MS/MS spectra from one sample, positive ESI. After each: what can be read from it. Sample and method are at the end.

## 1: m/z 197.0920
>70%: 179.082 [C9H11N2O2+ loss of H2O]. 30-70%: 197.092 [C9H13N2O3+ precursor]. 10-30%: 149.071 [C8H9N2O+ loss of CH4O2]; 161.071 [C9H9N2O+ loss of 2 H2O]; 167.082 [C8H11N2O2+ loss of CH2O]. <10%: 95.086; 133.076 [C8H9N2+ loss of CH2O2 + H2O]; 151.086 [C8H11N2O+ loss of CH2O2].
Assignment: Ion formula C9H13N2O3+; adduct and structure open. RT = 127 s

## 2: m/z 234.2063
>70%: 234.206 [C12H28NO3+ precursor]. 30-70%: 186.185 [C11H24NO+ loss of CH4O2]. <10%: 51.006; 56.050 [C3H6N+]; 58.065 [C3H8N+]; 64.022; 69.934; 74.060 [C3H8NO+]; 81.012; 81.059; 111.063; 122.081 [C4H12NO3+]; 148.116; 173.081; 175.124; 191.189; 216.050; 217.107.
Assignment: Ion formula C12H28NO3+; adduct and structure open. RT = 130 s

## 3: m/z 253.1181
>70%: 235.108 [C12H15N2O3+ loss of H2O]. 30-70%: 189.102 [C11H13N2O+ loss of CH2O2 + H2O]; 207.113 [C11H15N2O2+ loss of CH2O2]. 10-30%: 191.118 [C11H15N2O+ loss of CH2O3]; 253.118 [C12H17N2O4+ precursor]. <10%: 57.070; 98.984; 197.117 [C11H17O3+ loss of CN2O]; 217.097 [C12H13N2O2+ loss of 2 H2O].
Assignment: Ion C12H17N2O4+, likely [M+H]+ of C12H16N2O4; structure open. RT = 137 s.
Chance of each structure for C12H16N2O4 [M+H]+: 3-ethyl-2,5-pyrazinedipropanoic acid, CCc1nc(CCC(=O)O)cnc1CCC(=O)O (0.13); O=C(O)C1=C(C2NCCCC2C(=O)O)NCC=C1 (0.03); not listed (0.84)

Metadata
Source: Komagataella phaffii
Instrument: Q Exactive HF
Preparation in this study: HILIC separation on ACQUITY UPLC BEH Amide column (2.1 x 150 mm, 1.7 um), 10 mM ammonium formate with 0.125% formic acid, water/acetonitrile gradient; Q Exactive HF data-dependent MS/MS, positive mode.
Method: HILIC BEH Amide, positive mode, Q Exactive HF, ddMS2
Data set: Komagataella phaffii metabolites BEH Amide 10mM HCOONH4 17min
